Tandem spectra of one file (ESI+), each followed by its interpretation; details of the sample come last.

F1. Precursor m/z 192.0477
{"data": [[119.0492,113,"C8H7O+ (loss of C2H3NS)"],[134.0185,212,"C8H6S+•"],[174.0373,999,"C10H8NS+ (loss of H2O)"],[192.0478,184,"precursor"]]}
Result: Likely formula C10H9NOS ([M+H]+, ion C10H10NOS+). Retention time: 403 s.

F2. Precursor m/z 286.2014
{"data": [[99.0441,202],[119.0856,294,"C9H11+ (loss of C6H17NO4)"],[133.1013,546,"C10H13+ (loss of C5H15NO4)"],[173.1326,542,"C13H17+ (loss of C2H11NO4)"],[175.1118,299,"C12H15O+ (loss of C3H13NO3)"],[193.1224,420,"C12H17O2+ (loss of C3H11NO2)"],[197.1325,176,"C15H17+ (loss of H11NO4)"],[215.1433,307,"C15H19O+ (loss of H9NO3)"],[233.1538,999,"C15H21O2+ (loss of 2 H2O + NH3)"],[251.1643,177,"C15H23O3+ (loss of H2O + NH3)"]]}
Result: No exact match. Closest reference: a known compound, CC(=CC1CCC(C)C2CCC3(C)OC123)C(=O)O ([M+NH4]+ 268.1907), shifted by +18.0106 (+H2O). Ion formula C15H28NO4+. Treat the relationship as a lead only. Retention time: 431 s.

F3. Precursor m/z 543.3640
{"data": [[81.0701,105,"C6H9+"],[83.0494,42,"C5H7O+"],[83.0857,110,"C6H11+"],[84.0810,73,"C5H10N+"],[89.0598,60],[123.1169,292,"C9H15+"],[140.1435,699,"C9H18N+"],[356.2437,236,"C19H34NO5+ (loss of C9H17NO3)"],[496.3641,205],[543.3646,999,"precursor"]]}
Result: Ion formula C28H51N2O8+; adduct and structure open. Retention time: 432 s.

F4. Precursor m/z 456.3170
{"data": [[89.0598,86,"C4H9O2+"],[99.0441,90,"C5H7O2+"],[103.0754,134,"C5H11O2+"],[115.0755,52,"C6H11O2+"],[117.0911,113,"C6H13O2+"],[131.0704,999,"C6H11O3+"],[133.0860,50,"C6H13O3+"],[171.0656,63,"C8H11O4+"],[175.1332,46,"C9H19O3+"],[421.1778,47]]}
Result: Likely formula C21H42O9 ([M+NH4]+, ion C21H46NO9+). Likely class: Organooxygen compounds. Retention time: 436 s.
Chance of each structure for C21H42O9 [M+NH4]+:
CC(O)COC(C)COC(C)COC(C)COC(C)COC(C)COC(C)C(=O)O (in silico), p=0.19
CC(O)COC(C)COC(C)COC(C)COC(C)COC(C)COCCC(=O)O, p=0.08
something else, p=0.73

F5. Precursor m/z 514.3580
{"data": [[81.0703,22],[93.0699,22],[103.0755,138,"C5H11O2+"],[109.0652,20],[115.0753,40],[117.0912,101,"C6H13O2+"],[131.0704,999,"C6H11O3+"],[175.1333,44,"C9H19O3+"],[189.1121,36],[192.1383,71,"C12H18NO+"]]}
Result: Likely formula C24H48O10 ([M+NH4]+, ion C24H52NO10+). Likely class: Organooxygen compounds. Retention time: 479 s.
Chance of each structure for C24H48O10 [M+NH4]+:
CC(O)COC(C)COC(C)COC(C)COC(C)COC(C)COC(C)COC(C)C(=O)O (in silico), p=0.13
CC(O)COC(C)COC(C)COC(C)COC(C)COC(C)COC(C)COCCC(=O)O, p=0.10
CC(O)COC(C)COC(C)COC(C)C(=O)OC(C)COC(C)COC(C)COC(C)CO, p=0.04
something else, p=0.73

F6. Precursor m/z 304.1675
{"data": [[175.0155,999,"C6H8O4P+ (loss of C8H19N)"],[231.0782,877,"C10H16O4P+ (loss of C4H11N)"],[287.1411,109,"C14H24O4P+ (loss of NH3)"]]}
Result: Likely formula C14H23O4P ([M+NH4]+, ion C14H27NO4P+). Retention time: 488 s.
Chance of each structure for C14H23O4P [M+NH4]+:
dibutyl phenyl phosphate, CCCCOP(=O)(OCCCC)Oc1ccccc1, p=0.10
(2,4-ditert-butylphenyl) dihydrogen phosphate, CC(C)(C)c1ccc(OP(=O)(O)O)c(C(C)(C)C)c1, p=0.09
(3,5-ditert-butylphenyl) dihydrogen phosphate, CC(C)(C)c1cc(OP(=O)(O)O)cc(C(C)(C)C)c1, p=0.05
something else, p=0.76

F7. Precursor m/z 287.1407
{"data": [[81.0700,24],[95.0857,27],[107.0855,23],[147.1167,27],[175.0156,999,"C6H8O4P+ (loss of C8H16)"],[226.2169,91],[227.1439,21],[231.0783,269,"C10H16O4P+ (loss of C4H8)"],[269.1187,25],[269.1542,63]]}
Result: Likely formula C14H23O4P ([M+H]+, ion C14H24O4P+). Retention time: 488 s.
Chance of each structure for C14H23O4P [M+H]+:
dibutyl phenyl phosphate, CCCCOP(=O)(OCCCC)Oc1ccccc1, p=0.21
something else, p=0.79

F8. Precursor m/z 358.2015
{"data": [[91.0542,121,"C7H7+"],[107.0856,135,"C8H11+"],[121.1013,95,"C9H13+"],[149.0963,216,"C10H13O+"],[174.0914,352,"C11H12NO+ (loss of C10H16O3)"],[192.1020,999,"C11H14NO2+ (loss of C10H14O2)"],[193.0862,111,"C11H13O3+ (loss of C10H15NO)"],[210.1127,137,"C11H16NO3+ (loss of C10H12O)"],[233.1533,121,"C15H21O2+ (loss of C6H7NO2)"],[358.2046,230,"precursor"]]}
Result: Ion formula C21H28NO4+; adduct and structure open. Retention time: 533 s.

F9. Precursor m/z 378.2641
{"data": [[93.0700,267,"C7H9+"],[119.0856,260,"C9H11+"],[129.0183,250],[131.0857,297,"C10H11+"],[137.0962,356],[159.1170,354,"C12H15+"],[169.1013,269,"C13H13+"],[307.2058,262,"C22H27O+ (loss of H9NO3)"],[325.2165,999,"C22H29O2+ (loss of 2 H2O + NH3)"],[343.2271,765,"C22H31O3+ (loss of H2O + NH3)"]]}
Result: [M+NH4]+ of C22H32O4. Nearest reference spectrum Iloprost, CC#CCC(C)C(O)C=CC1C(O)CC2CC(=CCCCC(=O)O)CC21; the fit is partial, so an isomer is as likely. Compound class: Lipids and lipid-like molecules / Fatty Acyls. Retention time: 569 s.

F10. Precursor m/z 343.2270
{"data": [[93.0700,442,"C7H9+"],[95.0856,389,"C7H11+"],[119.0856,404,"C9H11+"],[121.0649,387,"C8H9O+"],[131.0856,430,"C10H11+"],[137.0961,474,"C9H13O+"],[159.1170,395,"C12H15+ (loss of C10H16O3)"],[169.1011,445,"C13H13+ (loss of C9H18O3)"],[325.2167,664,"C22H29O2+ (loss of H2O)"],[343.2275,999,"precursor"]]}
Result: Ion formula C22H31O3+; adduct and structure open. Co-elutes with F9, which gives this ion as a fragment: possibly formed in the source. Retention time: 569 s.

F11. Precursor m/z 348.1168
{"data": [[119.0856,275,"C9H11+"],[171.1169,257,"C13H15+ (loss of C2H12BrNO3)"],[173.1326,582,"C13H17+ (loss of C2H10BrNO3)"],[197.1324,314],[215.1433,375],[233.1539,494],[295.0695,999,"C15H20BrO+ (loss of 2 H2O + NH3)"],[313.0804,284,"C15H22BrO2+ (loss of H2O + NH3)"],[331.0953,282],[331.1916,317]]}
Result: Likely formula C15H23BrO3 ([M+NH4]+, ion C15H27BrNO3+). Retention time: 574 s.

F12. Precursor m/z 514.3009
{"data": [[83.0493,264,"C5H7O+"],[107.0492,220,"C7H7O+"],[149.0599,195,"C9H9O2+"],[163.1118,358,"C11H15O+"],[219.0865,679,"C9H15O6+"],[219.1745,318,"C15H23O+"],[267.1229,999,"C14H19O5+"],[323.1855,445,"C18H27O5+ (loss of C8H17NO4)"],[367.1392,899],[423.2017,953]]}
Result: Likely formula C26H40O9 ([M+NH4]+, ion C26H44NO9+). Likely class: Benzene and substituted derivatives. Retention time: 577 s.
Chance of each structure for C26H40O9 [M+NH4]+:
CC(C)(C)c1cc(CCC(=O)OCC(CO)(CO)COC(=O)CCC(=O)O)cc(C(C)(C)C)c1O (in silico), p=0.17
something else, p=0.83

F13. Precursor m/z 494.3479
{"data": [[81.0702,125,"C6H9+"],[93.0699,92,"C7H9+"],[95.0857,133,"C7H11+"],[99.0442,90,"C5H7O2+"],[107.0856,110,"C8H11+"],[109.1010,86,"C8H13+"],[119.0857,90,"C9H11+"],[121.1013,88,"C9H13+"],[236.1493,97,"C10H22NO5+"],[494.3474,999,"precursor"]]}
Result: [M+H]+ of LDGTS 18:4, C28H47NO6 (rule-based lipid annotation). Retention time: 578 s.

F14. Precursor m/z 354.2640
{"data": [[107.0856,44,"C8H11+"],[119.0856,39,"C9H11+"],[133.1012,56,"C10H13+"],[147.1169,116,"C11H15+"],[159.1171,44,"C12H15+ (loss of C8H21NO4)"],[245.2262,44,"C18H29+ (loss of C2H7NO4)"],[255.2110,144,"C19H27+ (loss of CH9NO4)"],[273.2214,999,"C19H29O+ (loss of CH7NO3)"],[291.2317,39,"C19H31O2+ (loss of CH5NO2)"],[319.2265,117,"C20H31O3+ (loss of H2O + NH3)"]]}
Result: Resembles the [M+NH4]+ spectrum of 1-Naphthalenepentanoic acid, decahydro-5-(methoxycarbonyl)-beta,5,8a-trimethyl-2-methylene- (C=C1CCC2C(C)(C(=O)OC)CCCC2(C)C1CCC(C)CC(=O)O, m/z 368.2795); the precursor differs by -CH2. Formula C20H32O4, [M+NH4]+. The scaffold is a hypothesis. Retention time: 593 s.

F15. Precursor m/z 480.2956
{"data": [[81.0701,263,"C6H9+"],[95.0855,217,"C7H11+"],[97.1014,205,"C7H13+"],[107.0858,210,"C8H11+"],[109.1013,516,"C8H13+"],[125.0961,401,"C8H13O+"],[127.1118,999,"C8H15O+"],[143.1067,585,"C8H15O2+"],[149.0966,175,"C10H13O+"],[407.1008,233]]}
Result: Ion formula C26H42NO7+; adduct and structure open. Retention time: 599 s.

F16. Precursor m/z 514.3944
{"data": [[81.0702,156,"C6H9+"],[85.1013,203,"C6H13+"],[89.0598,999,"C4H9O2+"],[95.0855,165,"C7H11+"],[107.0857,162,"C8H11+"],[112.1122,162],[133.0860,471,"C6H13O3+"],[173.1326,224,"C13H17+"],[229.1225,177,"C15H17O2+"],[434.3274,188]]}
Result: Likely formula C25H52O9 ([M+NH4]+, ion C25H56NO9+). Likely class: Organooxygen compounds. Retention time: 608 s.
Chance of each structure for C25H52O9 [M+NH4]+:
CCCCCCCCCOCCOCCOCCOCCOCCOCCOCCOCCO, p=0.27
something else, p=0.73

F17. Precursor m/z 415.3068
{"data": [[81.0701,111,"C6H9+"],[85.0285,999,"C4H5O2+"],[95.0856,91,"C7H11+"],[107.0856,102,"C8H11+"],[120.0557,396,"C6H6N3+"],[170.1177,106,"C9H16NO2+"],[220.1699,271,"C14H22NO+ (loss of C10H17N3O)"],[279.2321,89,"C18H31O2+ (loss of C6H8N4)"],[398.2808,227,"C24H36N3O2+ (loss of NH3)"],[415.3073,436,"precursor"]]}
Result: Tentative composition C24H39N4O2+. Retention time: 616 s.

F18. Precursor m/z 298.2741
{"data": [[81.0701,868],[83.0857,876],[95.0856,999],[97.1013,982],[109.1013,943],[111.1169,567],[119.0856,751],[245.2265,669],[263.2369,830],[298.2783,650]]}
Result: Not annotated. Retention time: 630 s.

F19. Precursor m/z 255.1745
{"data": [[81.0701,235,"C6H9+ (loss of C12H14O)"],[83.0857,127,"C6H11+ (loss of C12H12O)"],[93.0700,120,"C7H9+ (loss of C11H14O)"],[95.0856,302,"C7H11+ (loss of C11H12O)"],[109.1013,173,"C8H13+ (loss of C10H10O)"],[121.1013,118,"C9H13+ (loss of C9H10O)"],[157.1013,128,"C12H13+ (loss of C6H10O)"],[197.1327,197,"C15H17+ (loss of C3H6O)"],[199.1119,269,"C14H15O+ (loss of C4H8)"],[255.1741,999,"precursor"]]}
Result: Ion formula C18H23O+; adduct and structure open. Retention time: 635 s.

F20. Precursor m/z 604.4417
{"data": [[85.1014,218,"C6H13+"],[87.0441,166,"C4H7O2+"],[89.0598,999],[121.0648,343,"C8H9O+"],[133.0860,680],[147.0808,126,"C10H11O+"],[165.0914,226,"C10H13O2+"],[261.2212,289,"C18H29O+"],[305.2477,393,"C20H33O2+"],[587.4167,140,"C32H59O9+ (loss of NH3)"]]}
Result: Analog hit: Nonoxynol-9 | CCCCCCCCCc1ccc(OCCOCCOCCOCCOCCOCCOCCOCCOCCO)cc1 | [M+NH4]+ | delta -30.0106 | -CH2O. So [M+NH4]+ of C32H58O9. The scaffold is a hypothesis. Retention time: 654 s.

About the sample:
Source given for the study: environmental samples
Acquired on: Q Exactive
Study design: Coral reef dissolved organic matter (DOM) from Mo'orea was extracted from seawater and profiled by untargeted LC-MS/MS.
Method: Q Exactive LC-MS/MS, PPL extract
Material: seawater DOM (PPL extract)
Setting: coral reef, Mo'orea
Study: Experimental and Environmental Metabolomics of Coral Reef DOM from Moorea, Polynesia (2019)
